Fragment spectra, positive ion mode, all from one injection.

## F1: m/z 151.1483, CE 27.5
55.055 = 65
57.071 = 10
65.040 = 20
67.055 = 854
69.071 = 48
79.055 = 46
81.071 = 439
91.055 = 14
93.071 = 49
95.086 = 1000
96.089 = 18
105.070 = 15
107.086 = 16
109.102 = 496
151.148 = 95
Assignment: Ion formula C11H19+; adduct and structure open.
Peak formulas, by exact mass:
- m/z 55.055 C4H7+ (C7H12 lost)
- m/z 67.055 C5H7+ (C6H12 lost)
- m/z 69.071 C5H9+ (C6H10 lost)
- m/z 79.055 C6H7+ (C5H12 lost)
- m/z 81.071 C6H9+ (C5H10 lost)
- m/z 93.071 C7H9+ (C4H10 lost)
- m/z 95.086 C7H11+ (C4H8 lost)
- m/z 109.102 C8H13+ (C3H6 lost)
- m/z 151.148 C11H19+ (precursor)

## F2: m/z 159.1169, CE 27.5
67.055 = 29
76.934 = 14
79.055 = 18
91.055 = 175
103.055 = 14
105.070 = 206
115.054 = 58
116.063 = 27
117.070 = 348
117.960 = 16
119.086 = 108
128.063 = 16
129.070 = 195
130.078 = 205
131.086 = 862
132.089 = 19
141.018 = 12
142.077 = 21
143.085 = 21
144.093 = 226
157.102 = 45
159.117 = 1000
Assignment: Ion formula C12H15+; adduct and structure open.
Peak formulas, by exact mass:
- m/z 91.055 C7H7+ (C5H8 lost)
- m/z 105.070 C8H9+ (C4H6 lost)
- m/z 115.054 C9H7+ (C3H8 lost)
- m/z 117.070 C9H9+ (C3H6 lost)
- m/z 119.086 C9H11+ (C3H4 lost)
- m/z 129.070 C10H9+ (C2H6 lost)
- m/z 130.078 C10H10+•
- m/z 131.086 C10H11+ (C2H4 lost)
- m/z 144.093 C11H12+•
- m/z 159.117 C12H15+ (precursor)

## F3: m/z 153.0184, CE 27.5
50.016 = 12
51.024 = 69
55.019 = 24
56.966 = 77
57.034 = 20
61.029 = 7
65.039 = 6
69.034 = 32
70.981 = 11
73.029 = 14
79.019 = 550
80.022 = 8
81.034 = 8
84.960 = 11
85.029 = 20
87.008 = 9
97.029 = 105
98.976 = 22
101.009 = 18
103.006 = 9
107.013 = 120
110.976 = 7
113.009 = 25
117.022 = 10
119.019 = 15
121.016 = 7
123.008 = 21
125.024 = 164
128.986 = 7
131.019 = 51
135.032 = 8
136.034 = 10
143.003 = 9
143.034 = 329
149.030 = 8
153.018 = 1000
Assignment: Best structure, with high confidence: Gallic acid, O=C(O)c1cc(O)c(O)c(O)c1 (C7H6O5, [M+H-H2O]+).
Peak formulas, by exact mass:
- m/z 51.024 C4H3+ (C3H2O4 lost)
- m/z 55.019 C3H3O+ (C4H2O3 lost)
- m/z 69.034 C4H5O+ (C3O3 lost)
- m/z 79.019 C5H3O+ (C2H2O3 lost)
- m/z 97.029 C5H5O2+ (C2O2 lost)
- m/z 125.024 C6H5O3+ (CO lost)
- m/z 153.018 C7H5O4+ (precursor)
Possible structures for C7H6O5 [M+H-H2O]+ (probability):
- Gallic acid, O=C(O)c1cc(O)c(O)c(O)c1 (0.95)
- other (0.05)

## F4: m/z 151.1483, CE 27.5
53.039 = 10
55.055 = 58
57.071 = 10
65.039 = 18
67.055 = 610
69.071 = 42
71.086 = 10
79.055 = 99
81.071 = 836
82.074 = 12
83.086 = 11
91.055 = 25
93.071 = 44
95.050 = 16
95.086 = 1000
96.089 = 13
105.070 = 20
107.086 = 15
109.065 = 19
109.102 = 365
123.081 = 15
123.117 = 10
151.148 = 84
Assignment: Ion formula C11H19+; adduct and structure open.
Peak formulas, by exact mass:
- m/z 55.055 C4H7+ (C7H12 lost)
- m/z 67.055 C5H7+ (C6H12 lost)
- m/z 69.071 C5H9+ (C6H10 lost)
- m/z 79.055 C6H7+ (C5H12 lost)
- m/z 81.071 C6H9+ (C5H10 lost)
- m/z 93.071 C7H9+ (C4H10 lost)
- m/z 95.086 C7H11+ (C4H8 lost)
- m/z 109.102 C8H13+ (C3H6 lost)
- m/z 151.148 C11H19+ (precursor)

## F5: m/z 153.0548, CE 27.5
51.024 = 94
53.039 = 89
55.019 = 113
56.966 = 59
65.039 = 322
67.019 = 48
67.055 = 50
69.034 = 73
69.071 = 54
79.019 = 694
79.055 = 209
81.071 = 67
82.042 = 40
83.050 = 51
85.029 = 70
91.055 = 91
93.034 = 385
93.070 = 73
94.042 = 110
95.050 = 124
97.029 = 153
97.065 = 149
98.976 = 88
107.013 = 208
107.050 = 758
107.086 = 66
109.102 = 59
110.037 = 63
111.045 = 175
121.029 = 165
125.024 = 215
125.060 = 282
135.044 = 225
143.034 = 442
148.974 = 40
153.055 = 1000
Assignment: Ion formula C8H9O3+; adduct and structure open.
Peak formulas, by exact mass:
- m/z 51.024 C4H3+ (C4H6O3 lost)
- m/z 53.039 C4H5+ (C4H4O3 lost)
- m/z 55.019 C3H3O+ (C5H6O2 lost)
- m/z 65.039 C5H5+ (C3H4O3 lost)
- m/z 67.019 C4H3O+ (C4H6O2 lost)
- m/z 67.055 C5H7+ (C3H2O3 lost)
- m/z 69.034 C4H5O+ (C4H4O2 lost)
- m/z 69.071 C5H9+ (C3O3 lost)
- m/z 79.019 C5H3O+ (C3H6O2 lost)
- m/z 79.055 C6H7+ (C2H2O3 lost)
- m/z 81.071 C6H9+ (C2O3 lost)
- m/z 83.050 C5H7O+ (C3H2O2 lost)
- m/z 85.029 C4H5O2+ (C4H4O lost)
- m/z 91.055 C7H7+ (CH2O3 lost)
- m/z 93.034 C6H5O+ (C2H4O2 lost)
- m/z 94.042 C6H6O+•
- m/z 95.050 C6H7O+ (C2H2O2 lost)
- m/z 97.029 C5H5O2+ (C3H4O lost)
- m/z 97.065 C6H9O+ (C2O2 lost)
- m/z 107.050 C7H7O+ (CH2O2 lost)
- m/z 111.045 C6H7O2+ (C2H2O lost)
- m/z 121.029 C7H5O2+ (CH4O lost)
- m/z 125.024 C6H5O3+ (C2H4 lost)
- m/z 125.060 C7H9O2+ (CO lost)
- m/z 135.044 C8H7O2+ (H2O lost)
- m/z 153.055 C8H9O3+ (precursor)

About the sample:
Study organism: Toxicodendron succedaneum
Mass spectrometer: Q Exactive
Data set: Reference metabolome of Toxicodendron succedaneum, several tissues, redundant spectra removed
